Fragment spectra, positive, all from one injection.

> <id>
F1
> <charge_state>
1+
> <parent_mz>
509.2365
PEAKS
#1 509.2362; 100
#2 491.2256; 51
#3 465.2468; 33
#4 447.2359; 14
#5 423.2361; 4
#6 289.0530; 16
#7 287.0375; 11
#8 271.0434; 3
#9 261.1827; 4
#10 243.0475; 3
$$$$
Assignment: Likely formula C24H38O10 ([M+Na]+, ion C24H38NaO10+). Confidence 0.99. RT 6.1 min.
Peaks: 243.0475 = C8H12NaO7+ | 261.1827 = C15H26NaO2+ | 271.0434 = C9H12NaO8+ | 287.0375 = C9H12NaO9+ | 289.0530 = C9H14NaO9+ | 423.2361 = C21H36NaO7+ (loss of C3H2O3) | 447.2359 = C23H36NaO7+ (loss of CH2O3) | 465.2468 = C23H38NaO8+ (loss of CO2) | 491.2256 = C24H36NaO9+ (loss of H2O) | 509.2362 = C24H38NaO10+ (precursor)

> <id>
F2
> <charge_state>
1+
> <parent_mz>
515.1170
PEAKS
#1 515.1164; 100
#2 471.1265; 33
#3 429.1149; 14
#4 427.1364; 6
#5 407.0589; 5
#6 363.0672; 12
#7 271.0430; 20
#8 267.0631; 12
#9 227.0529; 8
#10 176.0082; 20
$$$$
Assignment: Likely formula C23H24O12 ([M+Na]+, ion C23H24NaO12+). Confidence 0.98. RT 6.1 min.
Peaks: 176.0082 = C7H5NaO4+• | 227.0529 = C8H12NaO6+ | 267.0631 = C14H12NaO4+ | 271.0430 = C9H12NaO8+ | 407.0589 = C16H16NaO11+ | 427.1364 = C21H24NaO8+ (loss of C2O4) | 429.1149 = C20H22NaO9+ (loss of C3H2O3) | 471.1265 = C22H24NaO10+ (loss of CO2) | 515.1164 = C23H24NaO12+ (precursor)

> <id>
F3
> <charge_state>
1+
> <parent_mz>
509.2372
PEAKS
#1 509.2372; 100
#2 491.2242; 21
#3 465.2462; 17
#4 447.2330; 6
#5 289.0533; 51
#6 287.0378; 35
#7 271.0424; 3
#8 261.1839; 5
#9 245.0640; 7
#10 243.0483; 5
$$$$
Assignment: Likely formula C24H38O10 ([M+Na]+, ion C24H38NaO10+). Confidence 0.95. RT 6.1 min.
Peaks: 243.0483 = C8H12NaO7+ | 245.0640 = C8H14NaO7+ | 261.1839 = C15H26NaO2+ | 271.0424 = C9H12NaO8+ | 287.0378 = C9H12NaO9+ | 289.0533 = C9H14NaO9+ | 465.2462 = C23H38NaO8+ (loss of CO2) | 491.2242 = C24H36NaO9+ (loss of H2O) | 509.2372 = C24H38NaO10+ (precursor)

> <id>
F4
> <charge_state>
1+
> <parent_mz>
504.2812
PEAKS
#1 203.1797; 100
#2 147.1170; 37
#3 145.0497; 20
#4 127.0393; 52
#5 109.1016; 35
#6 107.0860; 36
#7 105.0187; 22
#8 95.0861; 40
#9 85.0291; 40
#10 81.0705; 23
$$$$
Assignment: Likely formula C24H38O10 ([M+NH4]+, ion C24H42NO10+). Likely class: Prenol lipids. Confidence 0.99. RT 6.1 min.
Peaks: 81.0705 = C6H9+ | 85.0291 = C4H5O2+ | 95.0861 = C7H11+ | 105.0187 = C3H5O4+ | 107.0860 = C8H11+ | 109.1016 = C8H13+ | 127.0393 = C6H7O3+ | 145.0497 = C6H9O4+ | 147.1170 = C11H15+ | 203.1797 = C15H23+

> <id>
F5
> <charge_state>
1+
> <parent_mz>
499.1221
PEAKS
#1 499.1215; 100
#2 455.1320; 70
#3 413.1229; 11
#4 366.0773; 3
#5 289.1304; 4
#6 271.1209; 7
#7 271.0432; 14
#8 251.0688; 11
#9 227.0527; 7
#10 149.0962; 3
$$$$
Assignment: Likely formula C23H24O11 ([M+Na]+, ion C23H24NaO11+). Confidence 0.99. RT 6.2 min.
Peaks: 149.0962 = C10H13O+ | 227.0527 = C8H12NaO6+ | 251.0688 = C14H12NaO3+ | 271.0432 = C9H12NaO8+ | 455.1320 = C22H24NaO9+ (loss of CO2) | 499.1215 = C23H24NaO11+ (precursor)
Possible structures for C23H24O11 [M+Na]+ (probability): O=C(O)CC(=O)OCC1OC(Oc2ccccc2COC(=O)c2ccccc2)C(O)C(O)C1O (in silico) (20%) | something else (80%)

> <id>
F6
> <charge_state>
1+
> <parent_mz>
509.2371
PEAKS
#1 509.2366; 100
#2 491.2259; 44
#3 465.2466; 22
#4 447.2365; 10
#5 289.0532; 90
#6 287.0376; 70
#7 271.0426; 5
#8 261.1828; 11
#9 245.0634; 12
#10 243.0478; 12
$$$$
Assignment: Likely formula C24H38O10 ([M+Na]+, ion C24H38NaO10+). Confidence 0.96. RT 6.1 min.
Peaks: 243.0478 = C8H12NaO7+ | 245.0634 = C8H14NaO7+ | 261.1828 = C15H26NaO2+ | 271.0426 = C9H12NaO8+ | 287.0376 = C9H12NaO9+ | 289.0532 = C9H14NaO9+ | 447.2365 = C23H36NaO7+ (loss of CH2O3) | 465.2466 = C23H38NaO8+ (loss of CO2) | 491.2259 = C24H36NaO9+ (loss of H2O) | 509.2366 = C24H38NaO10+ (precursor)

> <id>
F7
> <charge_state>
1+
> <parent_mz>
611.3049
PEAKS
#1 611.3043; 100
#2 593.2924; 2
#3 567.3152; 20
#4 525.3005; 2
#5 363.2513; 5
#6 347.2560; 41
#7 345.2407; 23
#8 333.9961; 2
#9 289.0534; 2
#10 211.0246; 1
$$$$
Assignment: Likely formula C29H48O12 ([M+Na]+, ion C29H48NaO12+). Likely class: Prenol lipids. Confidence 0.94. RT 6.1 min.
Peaks: 289.0534 = C9H14NaO9+ | 345.2407 = C20H34NaO3+ | 347.2560 = C20H36NaO3+ | 363.2513 = C20H36NaO4+ | 567.3152 = C28H48NaO10+ (loss of CO2) | 611.3043 = C29H48NaO12+ (precursor)

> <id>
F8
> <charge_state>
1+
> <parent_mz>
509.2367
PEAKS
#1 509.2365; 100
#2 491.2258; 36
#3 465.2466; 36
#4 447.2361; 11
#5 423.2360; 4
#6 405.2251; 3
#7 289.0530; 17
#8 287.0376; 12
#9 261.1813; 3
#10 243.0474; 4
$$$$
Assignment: Likely formula C24H38O10 ([M+Na]+, ion C24H38NaO10+). Confidence 0.99. RT 6.1 min.
Peaks: 243.0474 = C8H12NaO7+ | 287.0376 = C9H12NaO9+ | 289.0530 = C9H14NaO9+ | 405.2251 = C21H34NaO6+ | 423.2360 = C21H36NaO7+ (loss of C3H2O3) | 447.2361 = C23H36NaO7+ (loss of CH2O3) | 465.2466 = C23H38NaO8+ (loss of CO2) | 491.2258 = C24H36NaO9+ (loss of H2O) | 509.2365 = C24H38NaO10+ (precursor)

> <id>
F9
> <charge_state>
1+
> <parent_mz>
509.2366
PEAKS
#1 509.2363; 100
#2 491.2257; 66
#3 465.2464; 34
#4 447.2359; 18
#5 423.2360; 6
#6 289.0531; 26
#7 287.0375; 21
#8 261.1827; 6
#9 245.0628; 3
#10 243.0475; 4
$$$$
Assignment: Likely formula C24H38O10 ([M+Na]+, ion C24H38NaO10+). Confidence 0.99. RT 6.1 min.
Peaks: 243.0475 = C8H12NaO7+ | 245.0628 = C8H14NaO7+ | 261.1827 = C15H26NaO2+ | 287.0375 = C9H12NaO9+ | 289.0531 = C9H14NaO9+ | 423.2360 = C21H36NaO7+ (loss of C3H2O3) | 447.2359 = C23H36NaO7+ (loss of CH2O3) | 465.2464 = C23H38NaO8+ (loss of CO2) | 491.2257 = C24H36NaO9+ (loss of H2O) | 509.2363 = C24H38NaO10+ (precursor)

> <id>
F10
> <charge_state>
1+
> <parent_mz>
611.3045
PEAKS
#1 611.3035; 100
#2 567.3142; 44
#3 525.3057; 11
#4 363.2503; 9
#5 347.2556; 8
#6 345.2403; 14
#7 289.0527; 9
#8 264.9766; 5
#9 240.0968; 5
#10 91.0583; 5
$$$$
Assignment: Likely formula C29H48O12 ([M+Na]+, ion C29H48NaO12+). Confidence 0.91. RT 6.1 min.
Peaks: 289.0527 = C9H14NaO9+ | 345.2403 = C20H34NaO3+ | 347.2556 = C20H36NaO3+ | 363.2503 = C20H36NaO4+ | 567.3142 = C28H48NaO10+ (loss of CO2) | 611.3035 = C29H48NaO12+ (precursor)

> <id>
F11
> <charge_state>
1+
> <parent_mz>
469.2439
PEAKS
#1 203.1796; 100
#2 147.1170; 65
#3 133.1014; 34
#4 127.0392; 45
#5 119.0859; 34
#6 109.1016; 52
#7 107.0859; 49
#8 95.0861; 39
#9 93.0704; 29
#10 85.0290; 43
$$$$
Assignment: Ion formula C24H37O9+; adduct and structure open. Confidence 0.98. RT 6.1 min.
Peaks: 85.0290 = C4H5O2+ | 93.0704 = C7H9+ | 95.0861 = C7H11+ | 107.0859 = C8H11+ | 109.1016 = C8H13+ | 119.0859 = C9H11+ | 127.0392 = C6H7O3+ | 133.1014 = C10H13+ | 147.1170 = C11H15+ | 203.1796 = C15H23+

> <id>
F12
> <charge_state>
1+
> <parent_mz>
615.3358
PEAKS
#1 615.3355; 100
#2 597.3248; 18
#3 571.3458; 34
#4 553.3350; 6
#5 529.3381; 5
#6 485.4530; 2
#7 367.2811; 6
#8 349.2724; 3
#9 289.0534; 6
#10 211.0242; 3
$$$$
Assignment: Likely formula C29H52O12 ([M+Na]+, ion C29H52NaO12+). Confidence 0.86. RT 6.1 min.
Peaks: 211.0242 = C9H7O6+ | 289.0534 = C9H14NaO9+ | 349.2724 = C20H38NaO3+ | 367.2811 = C20H40NaO4+ | 553.3350 = C28H50NaO9+ (loss of CH2O3) | 571.3458 = C28H52NaO10+ (loss of CO2) | 597.3248 = C29H50NaO11+ (loss of H2O) | 615.3355 = C29H52NaO12+ (precursor)

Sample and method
Organism or sample type: Mentha x piperita
Mass spectrometer: Orbitrap Fusion
This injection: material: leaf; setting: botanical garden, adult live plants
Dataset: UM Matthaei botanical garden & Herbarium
